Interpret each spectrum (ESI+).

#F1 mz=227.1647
209.1541 -> 45 C13H21O2+ (loss of H2O), 209.1179 -> 28, 191.1436 -> 30 C13H19O+ (loss of 2 H2O), 191.1074 -> 54, 181.1227 -> 18 C11H17O2+ (loss of C2H6O), 169.0865 -> 70 C9H13O3+ (loss of C4H10), 167.1071 -> 23 C10H15O2+ (loss of C3H8O), 163.1486 -> 25 C12H19+ (loss of CH2O2 + H2O), 163.1122 -> 36 C11H15O+ (loss of C2H8O2), 149.1330 -> 33 C11H17+ (loss of C2H6O3), 149.0966 -> 45 C10H13O+ (loss of C3H10O2), 139.1122 -> 16 C9H15O+ (loss of C4H8O2), 135.1173 -> 27 C10H15+ (loss of C3H8O3), 135.0810 -> 20, 123.0810 -> 100 C8H11O+, 121.1018 -> 71 C9H13+, 113.0603 -> 21 C6H9O2+, 111.0811 -> 18 C7H11O+, 111.0447 -> 18 C6H7O2+, 109.1018 -> 32 C8H13+, 109.0654 -> 44 C7H9O+, 107.0861 -> 31 C8H11+, 97.0655 -> 16 C6H9O+, 95.0863 -> 30 C7H11+, 85.0656 -> 30 C5H9O+, 83.0863 -> 19 C6H11+, 81.0707 -> 19 C6H9+, 69.0708 -> 21 C5H9+
Interpretation: Likely formula C13H22O3 ([M+H]+, ion C13H23O3+). It comes off at 1044 s.

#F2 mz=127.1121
127.1121 -> 10 C8H15O+ (precursor), 109.1018 -> 100 C8H13+ (loss of H2O), 109.0656 -> 22, 109.0292 -> 4, 99.0812 -> 7 C6H11O+ (loss of C2H4), 85.0656 -> 16 C5H9O+ (loss of C3H6), 83.0865 -> 4 C6H11+ (loss of C2H4O), 83.0501 -> 6 C5H7O+ (loss of C3H8), 81.0708 -> 53 C6H9+ (loss of C2H6O), 81.0345 -> 5, 79.0551 -> 10 C6H7+ (loss of C2H8O), 71.0501 -> 16 C4H7O+ (loss of C4H8), 69.0708 -> 26 C5H9+ (loss of C3H6O), 67.0552 -> 35 C5H7+ (loss of C3H8O), 57.0709 -> 14 C4H9+ (loss of C4H6O), 57.0346 -> 10 C3H5O+ (loss of C5H10), 55.0552 -> 5 C4H7+ (loss of C4H8O)
Interpretation: Ion formula C8H15O+; adduct and structure open. It comes off at 1045 s.

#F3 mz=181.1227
181.1229 -> 47 C11H17O2+ (precursor), 163.1490 -> 15, 163.1123 -> 14 C11H15O+ (loss of H2O), 163.0755 -> 6, 145.1018 -> 8 C11H13+ (loss of 2 H2O), 139.1123 -> 9 C9H15O+ (loss of C2H2O), 139.0759 -> 12 C8H11O2+ (loss of C3H6), 135.1176 -> 14 C10H15+ (loss of CH2O2), 135.0809 -> 12 C9H11O+ (loss of C2H6O), 125.0602 -> 4 C7H9O2+ (loss of C4H8), 123.1175 -> 5 C9H15+ (loss of C2H2O2), 123.0811 -> 100 C8H11O+ (loss of C3H6O), 121.1018 -> 34 C9H13+ (loss of C2H4O2), 111.0812 -> 6 C7H11O+ (loss of C4H6O), 109.1017 -> 7 C8H13+ (loss of C3H4O2), 107.0863 -> 17 C8H11+ (loss of C3H6O2), 97.1020 -> 17 C7H13+ (loss of C4H4O2), 97.0655 -> 5 C6H9O+ (loss of C5H8O), 95.0862 -> 12 C7H11+ (loss of C4H6O2), 93.0706 -> 14 C7H9+ (loss of C4H8O2), 85.0293 -> 24 C4H5O2+ (loss of C7H12), 83.0865 -> 6 C6H11+ (loss of C5H6O2), 81.0708 -> 9 C6H9+, 79.0552 -> 4 C6H7+, 69.0709 -> 9 C5H9+, 55.0552 -> 4 C4H7+
Interpretation: Ion formula C11H17O2+; adduct and structure open. It comes off at 1045 s.

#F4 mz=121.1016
121.1016 -> 46 C9H13+ (precursor), 105.0704 -> 19 C8H9+ (loss of CH4), 105.0453 -> 19, 103.0548 -> 16, 95.0498 -> 32, 93.0706 -> 100 C7H9+ (loss of C2H4), 91.0549 -> 31 C7H7+ (loss of C2H6), 84.9605 -> 33, 79.0550 -> 21 C6H7+ (loss of C3H6), 77.0395 -> 7 C6H5+ (loss of C3H8), 67.0553 -> 8 C5H7+ (loss of C4H6), 53.0396 -> 5 C4H5+ (loss of C5H8)
Interpretation: Ion formula C9H13+; adduct and structure open. It comes off at 1045 s.
Ranked candidates for C9H14O [M+H-H2O]+: 2-methylocta-3,5,7-trien-2-ol, C=CC=CC=CC(C)(C)O (0.13); nona-3,5,7-trien-2-ol, CC=CC=CC=CC(C)O (0.09); 2,6-dimethylhept-5-en-3-yn-2-ol, CC(C)=CC#CC(C)(C)O (0.04); none of these (0.74)

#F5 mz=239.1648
239.1637 -> 16 C14H23O3+ (precursor), 221.1543 -> 35 C14H21O2+ (loss of H2O), 221.0854 -> 20, 203.1441 -> 28 C14H19O+ (loss of 2 H2O), 193.1593 -> 26 C13H21O+ (loss of CH2O2), 185.1335 -> 19, 175.1489 -> 29 C13H19+ (loss of CH2O2 + H2O), 163.1123 -> 30 C11H15O+ (loss of C3H8O2), 161.1330 -> 23 C12H17+ (loss of C2H6O3), 137.0965 -> 25 C9H13O+, 135.1174 -> 17 C10H15+, 133.1019 -> 25 C10H13+, 125.0966 -> 22 C8H13O+, 123.0810 -> 100 C8H11O+, 121.1018 -> 41 C9H13+, 119.0861 -> 31 C9H11+, 113.0603 -> 17 C6H9O2+, 109.1019 -> 38 C8H13+, 107.0862 -> 21 C8H11+, 105.0705 -> 17 C8H9+, 97.0655 -> 20 C6H9O+, 95.0863 -> 51 C7H11+, 93.0706 -> 26 C7H9+, 85.0656 -> 37 C5H9O+, 81.0707 -> 32 C6H9+, 69.0708 -> 16 C5H9+, 67.0552 -> 20 C5H7+, 57.0709 -> 16
Interpretation: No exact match. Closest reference: 5-hydroxyculmorin, CC1(C)C(O)CCC2(C)C3C(O)CC2(C)C(O)C31 ([M+H-H2O]+ 237.1849), shifted by +1.9793 (+O -CH2). (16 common, 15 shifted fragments) Ion formula C14H23O3+. The scaffold is a hypothesis. It comes off at 1046 s.

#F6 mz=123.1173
123.1173 -> 53 C9H15+ (precursor), 105.0453 -> 5, 105.0342 -> 10, 95.0862 -> 30 C7H11+ (loss of C2H4), 95.0500 -> 41, 93.0708 -> 4 C7H9+ (loss of C2H6), 88.0240 -> 4, 81.0708 -> 100 C6H9+ (loss of C3H6), 79.0551 -> 65 C6H7+ (loss of C3H8), 79.0187 -> 14, 70.0134 -> 6, 67.0552 -> 37 C5H7+ (loss of C4H8), 57.0709 -> 4 C4H9+ (loss of C5H6), 56.9658 -> 4
Interpretation: Ion formula C9H15+; adduct and structure open. It comes off at 1046 s.

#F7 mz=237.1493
237.1482 -> 96 C14H21O3+ (precursor), 219.1387 -> 73 C14H19O2+ (loss of H2O), 219.1048 -> 15, 201.1281 -> 36 C14H17O+ (loss of 2 H2O), 191.1436 -> 23 C13H19O+ (loss of CH2O2), 179.1073 -> 54 C11H15O2+ (loss of C3H6O), 179.0710 -> 17, 177.1280 -> 100 C12H17O+ (loss of C2H4O2), 177.0923 -> 20, 175.1124 -> 22 C12H15O+ (loss of C2H6O2), 173.1329 -> 33 C13H17+ (loss of CH2O2 + H2O), 159.1175 -> 43 C12H15+ (loss of C2H6O3), 145.1017 -> 14 C11H13+ (loss of C3H8O3), 137.0966 -> 25 C9H13O+, 135.1175 -> 20 C10H15+, 135.0809 -> 44 C9H11O+, 123.0808 -> 30 C8H11O+, 121.1018 -> 23 C9H13+, 121.0654 -> 24 C8H9O+, 119.0862 -> 27 C9H11+, 109.1018 -> 25 C8H13+, 109.0655 -> 25 C7H9O+, 107.0861 -> 25 C8H11+, 105.0706 -> 14 C8H9+, 97.0654 -> 14 C6H9O+, 95.0862 -> 25 C7H11+, 93.0708 -> 21 C7H9+, 81.0706 -> 27 C6H9+
Interpretation: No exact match. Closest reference: Dihydroartemisinin, CC1CCC2C(C)C(O)OC3OC4(C)CCC1C32OO4 ([M+H-2H2O]+ 249.1485), shifted by -12.0000 (-C). (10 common, 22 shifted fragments) That gives C14H21O3+. The scaffold is a hypothesis. It comes off at 1046 s.

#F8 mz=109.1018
109.1018 -> 81 C8H13+ (precursor), 88.0049 -> 9, 87.0048 -> 13, 82.0740 -> 6, 81.0707 -> 43 C6H9+ (loss of C2H4), 81.0343 -> 71, 79.0551 -> 17 C6H7+ (loss of C2H6), 67.0552 -> 100 C5H7+ (loss of C3H6), 55.0551 -> 6 C4H7+ (loss of C4H6), 53.0395 -> 4 C4H5+ (loss of C4H8)
Interpretation: Ion formula C8H13+; adduct and structure open. May be an in-source fragment. It comes off at 1046 s.

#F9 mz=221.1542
221.1543 -> 99 C14H21O2+ (precursor), 203.1438 -> 47 C14H19O+ (loss of H2O), 193.1595 -> 100 C13H21O+ (loss of CO), 185.1342 -> 17 C14H17+ (loss of 2 H2O), 175.1488 -> 73 C13H19+ (loss of CH2O2), 175.1129 -> 17 C12H15O+ (loss of C2H6O), 165.0916 -> 65 C10H13O2+ (loss of C4H8), 163.1123 -> 37 C11H15O+ (loss of C3H6O), 161.1329 -> 52 C12H17+ (loss of C2H4O2), 161.0968 -> 46 C11H13O+ (loss of C3H8O), 153.0916 -> 31 C9H13O2+ (loss of C5H8), 147.1173 -> 26 C11H15+ (loss of C3H6O2), 137.0967 -> 64 C9H13O+ (loss of C5H8O), 133.1017 -> 41 C10H13+ (loss of C4H8O2), 123.0811 -> 30 C8H11O+ (loss of C6H10O), 121.1018 -> 30 C9H13+, 121.0654 -> 26 C8H9O+, 119.0861 -> 38 C9H11+, 111.0812 -> 61 C7H11O+, 109.1019 -> 42 C8H13+, 107.0863 -> 44 C8H11+, 105.0706 -> 23 C8H9+, 95.0863 -> 23 C7H11+, 93.0706 -> 24 C7H9+, 83.0863 -> 20 C6H11+, 81.0708 -> 18 C6H9+, 69.0708 -> 17 C5H9+, 57.0710 -> 62 C4H9+
Interpretation: Ion formula C14H21O2+; adduct and structure open. It comes off at 1047 s.

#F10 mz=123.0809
123.0811 -> 100 C8H11O+ (precursor), 105.0341 -> 6, 95.0863 -> 14 C7H11+ (loss of CO), 95.0499 -> 17 C6H7O+ (loss of C2H4), 93.0708 -> 3 C7H9+ (loss of CH2O), 88.0239 -> 2, 81.0708 -> 44 C6H9+ (loss of C2H2O), 79.0551 -> 30 C6H7+ (loss of C2H4O), 79.0187 -> 8 C5H3O+ (loss of C3H8), 70.0135 -> 2, 67.0552 -> 15 C5H7+ (loss of C3H4O), 57.0708 -> 2 C4H9+ (loss of C4H2O), 56.9658 -> 4, 55.0552 -> 2 C4H7+ (loss of C4H4O)
Interpretation: Ion formula C8H11O+; adduct and structure open. It comes off at 1047 s.

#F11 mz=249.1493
249.1488 -> 13 C15H21O3+ (precursor), 231.1386 -> 100 C15H19O2+ (loss of H2O), 203.1440 -> 9 C14H19O+ (loss of CH2O2), 185.1334 -> 4 C14H17+ (loss of CH2O2 + H2O), 161.0966 -> 12 C11H13O+ (loss of C4H8O2), 151.0759 -> 32 C9H11O2+ (loss of C6H10O), 147.1174 -> 7 C11H15+, 137.0602 -> 6 C8H9O2+, 133.1016 -> 6 C10H13+, 123.0810 -> 7 C8H11O+, 119.0861 -> 7 C9H11+, 107.0863 -> 9 C8H11+, 107.0499 -> 12 C7H7O+, 105.0706 -> 19 C8H9+, 97.1019 -> 24 C7H13+, 95.0863 -> 5 C7H11+, 93.0706 -> 9 C7H9+, 81.0707 -> 4 C6H9+, 79.0551 -> 15 C6H7+, 55.0553 -> 4 C4H7+
Interpretation: Likely formula C15H20O3 ([M+H]+, ion C15H21O3+). It comes off at 1047 s.

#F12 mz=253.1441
235.1702 -> 24, 235.1337 -> 44 C14H19O3+ (loss of H2O), 217.1231 -> 51 C14H17O2+ (loss of 2 H2O), 207.1385 -> 21 C13H19O2+ (loss of CH2O2), 195.1025 -> 20 C11H15O3+ (loss of C3H6O), 193.1230 -> 18 C12H17O2+ (loss of C2H4O2), 189.1643 -> 17, 189.1281 -> 28 C13H17O+ (loss of CH2O2 + H2O), 175.1127 -> 17 C12H15O+ (loss of C2H6O3), 175.0397 -> 15, 161.1329 -> 13 C12H17+ (loss of C2H4O4), 147.1174 -> 13 C11H15+, 141.0915 -> 99 C8H13O2+, 135.0809 -> 14 C9H11O+, 133.1018 -> 15 C10H13+, 125.0603 -> 13 C7H9O2+, 123.0811 -> 100 C8H11O+, 121.1017 -> 19 C9H13+, 119.0860 -> 14 C9H11+, 113.0603 -> 70 C6H9O2+, 111.1176 -> 13 C8H15+, 109.1018 -> 17 C8H13+, 107.0863 -> 16 C8H11+, 99.0812 -> 70 C6H11O+, 97.0655 -> 15 C6H9O+, 95.0863 -> 36 C7H11+, 81.0707 -> 15 C6H9+, 69.0709 -> 17 C5H9+
Interpretation: Likely formula C14H20O4 ([M+H]+, ion C14H21O4+). It comes off at 1048 s.
Ranked candidates for C14H20O4 [M+H]+: 4-hydroxy-3,5-dimethyl-5-[(E)-3-oxooct-6-enyl]furan-2-one, CC=CCCC(=O)CCC1(C)OC(=O)C(C)=C1O (0.05); CC1CCC2=C(CCC3(O2)OC(C)CCC3=O)O1 (0.04); 2,2,7,7-tetramethylcyclodecane-1,3,6,8-tetrone, CC1(C)C(=O)CCC(=O)C(C)(C)C(=O)CCC1=O (0.04); none of these (0.87)

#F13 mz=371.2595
371.2591 -> 72 C24H35O3+ (precursor), 355.0713 -> 14, 353.2487 -> 100 C24H33O2+ (loss of H2O), 335.2386 -> 19 C24H31O+ (loss of 2 H2O), 299.0630 -> 9, 285.0107 -> 53, 259.1702 -> 6 C17H23O2+, 229.1596 -> 7 C16H21O+, 225.1644 -> 9 C17H21+, 211.1492 -> 10 C16H19+, 197.1334 -> 12 C15H17+, 185.1331 -> 6 C14H17+, 159.1172 -> 9 C12H15+, 157.1018 -> 11 C12H13+, 147.1173 -> 6 C11H15+, 145.1017 -> 8 C11H13+, 135.1174 -> 6 C10H15+, 133.1016 -> 7 C10H13+, 123.0810 -> 13 C8H11O+, 121.1018 -> 9 C9H13+, 109.1019 -> 9 C8H13+, 107.0863 -> 8 C8H11+, 101.0604 -> 9 C5H9O2+, 97.0656 -> 7 C6H9O+, 95.0863 -> 13 C7H11+, 91.0582 -> 45, 81.0707 -> 11 C6H9+, 73.0477 -> 39
Interpretation: Ion formula C24H35O3+; adduct and structure open. Class: Steroids and steroid derivatives. May be an in-source fragment. It comes off at 1048 s.

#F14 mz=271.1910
253.1800 -> 45, 235.1701 -> 56 C15H23O2+ (loss of 2 H2O), 217.1593 -> 33 C15H21O+ (loss of 3 H2O), 207.1753 -> 31 C14H23O+ (loss of CH2O2 + H2O), 193.1234 -> 41 C12H17O2+ (loss of C3H10O2), 189.1644 -> 51 C14H21+ (loss of CH6O4), 175.1126 -> 34 C12H15O+ (loss of C3H12O3), 169.0865 -> 48 C9H13O3+, 153.0916 -> 48 C9H13O2+, 149.1330 -> 66 C11H17+, 139.0760 -> 35 C8H11O2+, 137.0967 -> 35 C9H13O+, 133.1016 -> 33 C10H13+, 125.0966 -> 33 C8H13O+, 123.1176 -> 38 C9H15+, 123.0811 -> 57 C8H11O+, 121.1018 -> 41 C9H13+, 119.0861 -> 34 C9H11+, 113.0604 -> 100 C6H9O2+, 111.0811 -> 32 C7H11O+, 109.1019 -> 79 C8H13+, 107.0863 -> 39 C8H11+, 97.0655 -> 58 C6H9O+, 95.0863 -> 72 C7H11+, 83.0863 -> 35 C6H11+, 81.0707 -> 31 C6H9+, 69.0709 -> 42 C5H9+, 57.0709 -> 38 C4H9+
Interpretation: Likely formula C15H26O4 ([M+H]+, ion C15H27O4+). It comes off at 1049 s.

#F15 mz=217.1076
217.1075 -> 59 C10H17O5+ (precursor), 199.0972 -> 10 C10H15O4+ (loss of H2O), 173.0814 -> 100 C8H13O4+ (loss of C2H4O), 155.0707 -> 88 C8H11O3+ (loss of C2H6O2), 129.0553 -> 13 C6H9O3+ (loss of C4H8O2), 111.1174 -> 19 C8H15+, 111.0447 -> 62 C6H7O2+, 109.1021 -> 5 C8H13+, 107.0862 -> 5 C8H11+, 101.0604 -> 14 C5H9O2+, 89.0605 -> 19 C4H9O2+, 83.0863 -> 6 C6H11+, 83.0500 -> 11 C5H7O+, 69.0708 -> 23 C5H9+, 55.0552 -> 6 C4H7+
Interpretation: Best ion formula, uncertain: C10H17O5+. It comes off at 1049 s.

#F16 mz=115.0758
115.0761 -> 16 C6H11O2+ (precursor), 97.0656 -> 35 C6H9O+ (loss of H2O), 97.0293 -> 4, 93.0374 -> 4, 75.0270 -> 5, 73.0657 -> 18 C4H9O+ (loss of C2H2O), 69.0709 -> 100 C5H9+ (loss of CH2O2), 59.0502 -> 8 C3H7O+ (loss of C3H4O), 57.0345 -> 6 C3H5O+ (loss of C3H6O), 55.0553 -> 19 C4H7+ (loss of C2H4O2)
Interpretation: Ion formula C6H11O2+; adduct and structure open. It comes off at 1050 s.

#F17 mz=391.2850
373.2747 -> 15 C24H37O3+ (loss of H2O), 355.2637 -> 100 C24H35O2+ (loss of 2 H2O), 337.2535 -> 26 C24H33O+ (loss of 3 H2O), 319.2429 -> 12 C24H31+ (loss of H8O4), 227.1798 -> 7 C17H23+, 213.1644 -> 14 C16H21+, 199.1488 -> 14 C15H19+, 195.1384 -> 7 C12H19O2+, 185.1331 -> 8 C14H17+, 181.1228 -> 7 C11H17O2+, 175.1486 -> 7 C13H19+, 173.1329 -> 14 C13H17+, 161.1328 -> 18 C12H17+, 159.1172 -> 46 C12H15+, 149.1329 -> 8 C11H17+, 147.1172 -> 16 C11H15+, 145.1016 -> 16 C11H13+, 135.1172 -> 12 C10H15+, 133.1016 -> 16 C10H13+, 131.0860 -> 9 C10H11+, 121.1016 -> 10 C9H13+, 119.0860 -> 8 C9H11+, 109.1017 -> 10 C8H13+, 107.0861 -> 14 C8H11+, 105.0705 -> 17 C8H9+, 95.0862 -> 15 C7H11+, 93.0705 -> 7 C7H9+, 81.0706 -> 18 C6H9+
Interpretation: Likely formula C24H38O4 ([M+H]+, ion C24H39O4+). It comes off at 1051 s.
Ranked candidates for C24H38O4 [M+H]+: 3beta,6beta-Dihydroxychol-4-en-24-oic Acid, CC(CCC(=O)O)C1CCC2C3CC(O)C4=CC(O)CCC4(C)C3CCC12C (0.06); 3beta,7beta-Dihydroxychol-5-en-24-oic Acid, CC(CCC(=O)O)C1CCC2C3C(O)C=C4CC(O)CCC4(C)C3CCC12C (0.06); none of these (0.88)

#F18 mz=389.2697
389.2704 -> 6 C24H37O4+ (precursor), 371.2591 -> 63 C24H35O3+ (loss of H2O), 353.2486 -> 100 C24H33O2+ (loss of 2 H2O), 335.2382 -> 33 C24H31O+ (loss of 3 H2O), 325.2536 -> 5 C23H33O+ (loss of CH2O2 + H2O), 317.2273 -> 9 C24H29+ (loss of H8O4), 307.2433 -> 5 C23H31+ (loss of CH6O4), 271.1700 -> 5 C18H23O2+, 245.1546 -> 5 C16H21O2+, 229.1592 -> 5 C16H21O+, 225.1644 -> 6 C17H21+, 215.1439 -> 13 C15H19O+, 211.1491 -> 8 C16H19+, 199.1491 -> 5 C15H19+, 197.1332 -> 21 C15H17+, 159.1173 -> 10 C12H15+, 157.1017 -> 9 C12H13+, 147.1173 -> 6 C11H15+, 145.1018 -> 7 C11H13+, 135.1173 -> 5 C10H15+, 133.1015 -> 5 C10H13+, 131.0859 -> 5 C10H11+, 121.1016 -> 6 C9H13+, 109.1018 -> 6 C8H13+, 107.0861 -> 6 C8H11+, 95.0863 -> 11 C7H11+, 93.0706 -> 5 C7H9+, 81.0707 -> 7 C6H9+
Interpretation: Ion formula C24H37O4+; adduct and structure open. Class: Steroids and steroid derivatives. It comes off at 1051 s.

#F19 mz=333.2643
279.2329 -> 70 C18H31O2+ (loss of 3 H2O), 269.1911 -> 29, 261.2226 -> 24 C18H29O+ (loss of H8O4), 243.2117 -> 16 C18H27+ (loss of H10O5), 173.1327 -> 20 C13H17+, 161.1329 -> 19 C12H17+, 159.1175 -> 16 C12H15+, 151.1127 -> 16 C10H15O+, 149.1330 -> 38 C11H17+, 147.1174 -> 33 C11H15+, 137.1330 -> 22 C10H17+, 135.1174 -> 23 C10H15+, 133.1017 -> 42 C10H13+, 123.1174 -> 39 C9H15+, 121.1017 -> 32 C9H13+, 119.0861 -> 24 C9H11+, 113.0968 -> 53 C7H13O+, 109.1019 -> 51 C8H13+, 107.0861 -> 35 C8H11+, 99.0811 -> 30 C6H11O+, 95.0863 -> 100 C7H11+, 93.0706 -> 28 C7H9+, 85.1021 -> 34 C6H13+, 83.0864 -> 18 C6H11+, 81.0707 -> 90 C6H9+, 71.0865 -> 22 C5H11+, 69.0708 -> 23 C5H9+, 67.0552 -> 55 C5H7+
Interpretation: Likely formula C18H36O5 ([M+H]+, ion C18H37O5+). Class: Fatty Acyls. It comes off at 1051 s.
Ranked candidates for C18H36O5 [M+H]+: CCCCCC(O)C(O)CC(O)CCCCCCCCC(=O)O (in silico) (0.05); 9,10,13-trihydroxystearic acid, CCCCCC(O)CCC(O)C(O)CCCCCCCC(=O)O (0.04); 9,12,13-trihydroxyoctadecanoic acid, CCCCCC(O)C(O)CCC(O)CCCCCCCC(=O)O (in silico) (0.03); none of these (0.88)

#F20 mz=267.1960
249.1859 -> 100 C16H25O2+ (loss of H2O), 249.1494 -> 46, 231.1750 -> 97 C16H23O+ (loss of 2 H2O), 231.1395 -> 34, 203.1802 -> 37 C15H23+ (loss of CH2O2 + H2O), 203.1437 -> 36 C14H19O+ (loss of C2H8O2), 189.1644 -> 32 C14H21+ (loss of C2H6O3), 180.0983 -> 68, 179.0947 -> 28, 155.1072 -> 42 C9H15O2+, 151.0758 -> 42 C9H11O2+, 147.1174 -> 29 C11H15+, 137.0966 -> 24 C9H13O+, 135.0810 -> 26 C9H11O+, 133.1019 -> 51 C10H13+, 123.0810 -> 55 C8H11O+, 121.1019 -> 28 C9H13+, 119.0861 -> 33 C9H11+, 109.1019 -> 59 C8H13+, 107.0861 -> 29 C8H11+, 105.0707 -> 41 C8H9+, 99.0811 -> 52 C6H11O+, 97.1019 -> 50 C7H13+, 97.0655 -> 50 C6H9O+, 95.0863 -> 96 C7H11+, 93.0706 -> 26 C7H9+, 81.0707 -> 29 C6H9+, 71.0865 -> 33 C5H11+
Interpretation: Ion formula C16H27O3+; adduct and structure open. It comes off at 1051 s.

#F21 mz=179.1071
179.1073 -> 100 C11H15O2+ (precursor), 161.1329 -> 31, 161.0967 -> 45 C11H13O+ (loss of H2O), 161.0602 -> 7, 151.0754 -> 2 C9H11O2+ (loss of C2H4), 137.0967 -> 16 C9H13O+ (loss of C2H2O), 137.0605 -> 7 C8H9O2+ (loss of C3H6), 135.1173 -> 9 C10H15+ (loss of CO2), 133.1017 -> 26 C10H13+ (loss of CH2O2), 133.0656 -> 6 C9H9O+ (loss of C2H6O), 123.1175 -> 5 C9H15+ (loss of C2O2), 123.0809 -> 6 C8H11O+ (loss of C3H4O), 123.0447 -> 6 C7H7O2+ (loss of C4H8), 121.1017 -> 15 C9H13+ (loss of C2H2O2), 121.0654 -> 13 C8H9O+ (loss of C3H6O), 119.0861 -> 35 C9H11+ (loss of C2H4O2), 109.1018 -> 7 C8H13+ (loss of C3H2O2), 109.0655 -> 2 C7H9O+ (loss of C4H6O), 107.0863 -> 14 C8H11+ (loss of C3H4O2), 105.0704 -> 9 C8H9+ (loss of C3H6O2), 95.0862 -> 17 C7H11+ (loss of C4H4O2), 93.0707 -> 9 C7H9+ (loss of C4H6O2), 91.0550 -> 9 C7H7+ (loss of C4H8O2), 81.0706 -> 10 C6H9+ (loss of C5H6O2), 79.0551 -> 4 C6H7+, 69.0710 -> 5 C5H9+, 59.0502 -> 20 C3H7O+, 57.0708 -> 11 C4H9+
Interpretation: Ion formula C11H15O2+; adduct and structure open. It comes off at 1052 s.

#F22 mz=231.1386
231.1386 -> 60 C15H19O2+ (precursor), 213.1282 -> 13 C15H17O+ (loss of H2O), 185.1332 -> 30 C14H17+ (loss of CH2O2), 167.1435 -> 28, 159.1173 -> 24 C12H15+ (loss of C3H4O2), 157.1228 -> 72, 157.1028 -> 15 C12H13+ (loss of C3H6O2), 149.1329 -> 38 C11H17+ (loss of C4H2O2), 145.1016 -> 14 C11H13+ (loss of C4H6O2), 143.0861 -> 18 C11H11+ (loss of C4H8O2), 139.1122 -> 74 C9H15O+ (loss of C6H4O), 131.0860 -> 20 C10H11+, 127.1123 -> 100 C8H15O+, 121.1016 -> 17 C9H13+, 111.1175 -> 44 C8H15+, 109.1018 -> 30 C8H13+, 107.0862 -> 19 C8H11+, 105.0706 -> 25 C8H9+, 97.1019 -> 69 C7H13+, 97.0655 -> 18 C6H9O+, 95.0863 -> 21 C7H11+, 93.0707 -> 23 C7H9+, 91.0550 -> 28 C7H7+, 83.0864 -> 13 C6H11+, 81.0707 -> 15 C6H9+, 69.0708 -> 30 C5H9+, 67.0552 -> 17 C5H7+, 57.0709 -> 45 C4H9+
Interpretation: Ion formula C15H19O2+; adduct and structure open. It comes off at 1052 s.

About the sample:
Species: Mus musculus
MS platform: Q-Exactive
Study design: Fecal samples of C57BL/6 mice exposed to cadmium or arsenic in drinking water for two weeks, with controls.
Material: feces
Method: nanoLC Q-Exactive positive DDA
Time: 2 weeks exposure
Strain: C57BL/6
Medium: drinking water
Data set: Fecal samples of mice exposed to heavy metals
